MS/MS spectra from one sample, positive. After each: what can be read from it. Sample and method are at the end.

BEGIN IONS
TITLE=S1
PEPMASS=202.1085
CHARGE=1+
79.030 5 C4H3N2+
93.045 7 C5H5N2+
120.056 17 C6H6N3+ (loss of C4H6N2)
121.064 6
134.071 7 C7H8N3+ (loss of C3H4N2)
135.067 4
136.087 6 C7H10N3+ (loss of C3H2N2)
161.082 100 C8H9N4+ (loss of C2H3N)
162.087 9
163.098 5 C8H11N4+ (loss of C2HN)
175.097 5 C9H11N4+ (loss of HCN)
179.093 11
202.109 29 C10H12N5+ precursor
END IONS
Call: Composition C10H12N5+; not identified further. (p = 0.99). RT 7.0 min.

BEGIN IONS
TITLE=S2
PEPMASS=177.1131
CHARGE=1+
81.045 7 C4H5N2+ (loss of C5H8N2)
82.053 19
83.061 5 C4H7N2+ (loss of C5H6N2)
93.045 7 C5H5N2+ (loss of C4H8N2)
94.053 14 C5H6N2+•
95.061 43 C5H7N2+ (loss of C4H6N2)
96.056 9 C4H6N3+ (loss of C5H7N)
96.069 4
97.076 8 C5H9N2+ (loss of C4H4N2)
108.069 7
109.077 10 C6H9N2+ (loss of C3H4N2)
110.072 28 C5H8N3+ (loss of C4H5N)
111.080 7
111.092 6 C6H11N2+ (loss of C3H2N2)
112.087 5 C5H10N3+ (loss of C4H3N)
119.049 10
120.056 12 C6H6N3+ (loss of C3H7N)
122.071 13 C6H8N3+ (loss of C3H5N)
124.087 4 C6H10N3+ (loss of C3H3N)
134.071 43 C7H8N3+ (loss of C2H5N)
135.067 10
135.079 74
136.088 53 C7H10N3+ (loss of C2H3N)
137.082 100 C6H9N4+ (loss of C3H4)
138.103 5 C7H12N3+ (loss of C2HN)
150.103 6 C8H12N3+ (loss of HCN)
151.098 5 C7H11N4+ (loss of C2H2)
153.090 4
154.098 5
155.975 4
160.086 4 C9H10N3+ (loss of NH3)
161.082 14 C8H9N4+ (loss of CH4)
162.103 4
175.098 8
177.113 52 C9H13N4+ precursor
END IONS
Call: Composition C9H13N4+; not identified further. (p = 0.99). RT 7.0 min.

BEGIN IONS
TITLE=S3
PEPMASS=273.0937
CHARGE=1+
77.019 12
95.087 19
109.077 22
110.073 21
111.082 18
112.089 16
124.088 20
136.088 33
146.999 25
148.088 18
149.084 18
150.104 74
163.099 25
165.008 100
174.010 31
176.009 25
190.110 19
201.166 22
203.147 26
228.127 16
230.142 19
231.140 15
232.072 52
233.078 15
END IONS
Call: Not annotated. RT 7.3 min.

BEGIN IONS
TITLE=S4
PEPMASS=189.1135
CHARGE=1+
80.050 21 C5H6N+
81.045 6 C4H5N2+
83.061 4 C4H7N2+
95.061 5 C5H7N2+ (loss of C5H6N2)
106.053 4
107.061 67 C6H7N2+ (loss of C4H6N2)
108.056 18 C5H6N3+ (loss of C5H7N)
108.064 4
109.076 5 C6H9N2+ (loss of C4H4N2)
110.071 7 C5H8N3+ (loss of C5H5N)
111.080 6
120.056 5 C6H6N3+ (loss of C4H7N)
121.076 4 C7H9N2+ (loss of C3H4N2)
122.071 14 C6H8N3+ (loss of C4H5N)
124.087 17 C6H10N3+ (loss of C4H3N)
136.087 5 C7H10N3+ (loss of C3H3N)
146.071 4 C8H8N3+ (loss of C2H5N)
147.066 13 C7H7N4+ (loss of C3H6)
147.079 5
148.087 81 C8H10N3+ (loss of C2H3N)
148.996 5
149.024 4
149.082 100 C7H9N4+ (loss of C3H4)
150.090 14 C7H10N4+•
161.082 5 C8H9N4+ (loss of C2H4)
163.098 10 C8H11N4+ (loss of C2H2)
167.007 10
173.082 12 C9H9N4+ (loss of CH4)
189.113 76 C10H13N4+ precursor
END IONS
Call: Ion formula probably C10H13N4+. (p = 0.88). RT 7.4 min.

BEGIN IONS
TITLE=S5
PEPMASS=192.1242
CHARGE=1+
81.045 8 C4H5N2+
83.061 16 C4H7N2+
85.077 9 C4H9N2+
95.061 10 C5H7N2+ (loss of C4H7N3)
97.076 13 C5H9N2+ (loss of C4H5N3)
98.072 8 C4H8N3+ (loss of C5H6N2)
108.057 7
109.076 33 C6H9N2+ (loss of C3H5N3)
110.072 63 C5H8N3+ (loss of C4H6N2)
111.080 20
111.092 21 C6H11N2+ (loss of C3H3N3)
112.087 29 C5H10N3+ (loss of C4H4N2)
122.072 12 C6H8N3+ (loss of C3H6N2)
124.087 20 C6H10N3+ (loss of C3H4N2)
125.084 8
133.066 10
133.078 13
134.071 18 C7H8N3+ (loss of C2H6N2)
135.044 25
135.092 8
136.087 27 C7H10N3+ (loss of C2H4N2)
138.104 9
148.087 14 C8H10N3+ (loss of CH4N2)
149.082 38 C7H9N4+ (loss of C2H5N)
150.089 8
150.104 34
151.098 47 C7H11N4+ (loss of C2H3N)
152.084 7
152.107 14
152.120 15
153.115 7
165.114 9 C8H13N4+ (loss of HCN)
175.098 22 C9H11N4+ (loss of NH3)
176.121 9
177.113 13
192.124 100 C9H14N5+ precursor
END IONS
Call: Composition C9H14N5+; not identified further. (p = 0.96). RT 7.4 min.

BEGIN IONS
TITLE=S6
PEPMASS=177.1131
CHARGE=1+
81.045 6 C4H5N2+ (loss of C5H8N2)
82.053 18
83.060 7 C4H7N2+ (loss of C5H6N2)
91.055 9 C7H7+ (loss of C2H6N4)
93.045 7 C5H5N2+ (loss of C4H8N2)
94.053 11 C5H6N2+•
95.061 41 C5H7N2+ (loss of C4H6N2)
96.056 9 C4H6N3+ (loss of C5H7N)
96.069 4
97.076 9 C5H9N2+ (loss of C4H4N2)
108.056 5 C5H6N3+ (loss of C4H7N)
108.069 5
109.076 10 C6H9N2+ (loss of C3H4N2)
110.072 33 C5H8N3+ (loss of C4H5N)
111.080 5
111.092 6 C6H11N2+ (loss of C3H2N2)
112.087 5 C5H10N3+ (loss of C4H3N)
119.049 33
120.056 11 C6H6N3+ (loss of C3H7N)
122.071 14 C6H8N3+ (loss of C3H5N)
124.087 5 C6H10N3+ (loss of C3H3N)
134.071 30 C7H8N3+ (loss of C2H5N)
135.066 11
135.079 50
136.087 52 C7H10N3+ (loss of C2H3N)
137.082 100 C6H9N4+ (loss of C3H4)
138.066 4
138.102 7 C7H12N3+ (loss of C2HN)
150.102 7 C8H12N3+ (loss of HCN)
151.097 5 C7H11N4+ (loss of C2H2)
154.098 5
155.975 5
161.082 14 C8H9N4+ (loss of CH4)
162.103 6
175.097 7
177.113 54 C9H13N4+ precursor
END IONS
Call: Composition C9H13N4+; not identified further. (p = 0.99). RT 7.5 min.

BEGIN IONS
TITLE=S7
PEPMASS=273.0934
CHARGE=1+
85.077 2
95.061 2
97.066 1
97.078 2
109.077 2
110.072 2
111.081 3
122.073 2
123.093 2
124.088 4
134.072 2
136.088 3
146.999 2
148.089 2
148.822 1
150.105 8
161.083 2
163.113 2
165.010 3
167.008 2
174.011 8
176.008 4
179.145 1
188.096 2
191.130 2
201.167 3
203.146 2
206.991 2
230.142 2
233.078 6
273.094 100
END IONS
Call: No confident match or formula. RT 7.5 min.

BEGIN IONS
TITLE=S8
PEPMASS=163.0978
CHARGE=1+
80.037 4
81.045 35 C4H5N2+ (loss of C4H6N2)
82.053 31
83.061 16 C4H7N2+ (loss of C4H4N2)
95.061 16 C5H7N2+ (loss of C3H4N2)
97.076 12 C5H9N2+ (loss of C3H2N2)
98.072 5 C4H8N3+ (loss of C4H3N)
105.034 15
107.061 8 C6H7N2+ (loss of C2H4N2)
109.076 5 C6H9N2+ (loss of C2H2N2)
110.072 4 C5H8N3+ (loss of C3H3N)
120.056 5 C6H6N3+ (loss of C2H5N)
121.064 6
121.076 10 C7H9N2+ (loss of CH2N2)
122.071 98 C6H8N3+ (loss of C2H3N)
123.067 7
123.079 31
123.092 6
124.088 13 C6H10N3+ (loss of C2HN)
136.087 39 C7H10N3+ (loss of HCN)
140.082 9
146.071 5 C8H8N3+ (loss of NH3)
148.087 11
163.098 100 C8H11N4+ precursor
END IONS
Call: Composition C8H11N4+; not identified further. (p = 1.00). RT 7.7 min.

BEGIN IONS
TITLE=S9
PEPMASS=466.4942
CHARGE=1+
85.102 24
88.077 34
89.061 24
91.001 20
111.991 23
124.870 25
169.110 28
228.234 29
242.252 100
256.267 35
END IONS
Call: Not annotated. RT 7.7 min.

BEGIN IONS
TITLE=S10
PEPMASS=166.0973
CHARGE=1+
83.061 12 C4H7N2+ (loss of C4H5NO)
107.061 7 C6H7N2+ (loss of C2H5NO)
124.087 100 C6H10N3+ (loss of C2H2O)
125.071 9 C6H9N2O+ (loss of C2H3N)
125.082 12
125.090 7
148.087 13 C8H10N3+ (loss of H2O)
166.097 31 C8H12N3O+ precursor
END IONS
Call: Composition C8H12N3O+; not identified further. (p = 0.99). RT 7.8 min.

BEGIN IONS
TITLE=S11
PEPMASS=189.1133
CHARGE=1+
107.061 65 C6H7N2+ (loss of C4H6N2)
108.064 5
148.087 70 C8H10N3+ (loss of C2H3N)
149.091 7
189.113 100 C10H13N4+ precursor
END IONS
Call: Composition C10H13N4+; not identified further. (p = 0.99). RT 7.8 min.

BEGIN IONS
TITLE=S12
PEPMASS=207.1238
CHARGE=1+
80.948 14
82.945 4
83.061 18 C4H7N2+
84.045 4 C4H6NO+
107.061 12 C6H7N2+
115.964 76
117.960 29
124.087 40 C6H10N3+ (loss of C4H5NO)
125.071 8 C6H9N2O+ (loss of C4H6N2)
133.975 25
135.970 11
148.087 40 C8H10N3+ (loss of C2H5NO)
149.071 16 C8H9N2O+ (loss of C2H6N2)
149.090 4
150.065 5 C7H8N3O+ (loss of C3H7N)
165.113 100 C8H13N4+ (loss of C2H2O)
165.991 5
166.097 30 C8H12N3O+ (loss of C2H3N)
166.116 10
184.001 10
185.997 6
190.097 4 C10H12N3O+ (loss of NH3)
207.124 35 C10H15N4O+ precursor
END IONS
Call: Composition C10H15N4O+; not identified further. (p = 0.95). RT 7.8 min.

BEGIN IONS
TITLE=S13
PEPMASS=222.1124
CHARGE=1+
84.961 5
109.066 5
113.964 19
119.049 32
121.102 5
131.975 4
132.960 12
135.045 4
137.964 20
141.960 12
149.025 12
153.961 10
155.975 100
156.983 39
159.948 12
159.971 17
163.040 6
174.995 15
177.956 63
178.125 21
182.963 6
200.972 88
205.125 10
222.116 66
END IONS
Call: Not annotated. RT 8.5 min.

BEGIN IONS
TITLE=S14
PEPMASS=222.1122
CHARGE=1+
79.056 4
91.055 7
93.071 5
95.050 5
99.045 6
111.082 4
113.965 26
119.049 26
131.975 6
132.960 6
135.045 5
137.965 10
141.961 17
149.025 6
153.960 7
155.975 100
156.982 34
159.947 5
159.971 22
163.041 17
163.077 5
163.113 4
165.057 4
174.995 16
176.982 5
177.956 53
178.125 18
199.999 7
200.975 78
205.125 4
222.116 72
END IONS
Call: No annotation. RT 8.8 min.

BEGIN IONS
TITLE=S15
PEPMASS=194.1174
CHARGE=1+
82.935 2
89.060 7
107.050 4
109.959 3
135.044 49 C8H7O2+ (loss of C3H9N)
136.047 4
141.970 6
142.978 5
149.963 3
170.973 10
172.953 4
172.980 3
188.925 3
190.966 2
194.117 100 C11H16NO2+ precursor
END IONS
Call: Composition C11H16NO2+; not identified further. (p = 0.90). RT 8.9 min.

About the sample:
Organism listed for the study: Bike
Instrument: Q Exactive
Study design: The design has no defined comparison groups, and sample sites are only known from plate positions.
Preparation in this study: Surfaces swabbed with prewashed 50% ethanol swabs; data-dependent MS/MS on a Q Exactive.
Extract: 50% ethanol swab
Setting: bike and helmet surfaces
Material: swab of bike, helmet or lock surface
Study: Wide MS Course Human Habitat Group 1
Accession: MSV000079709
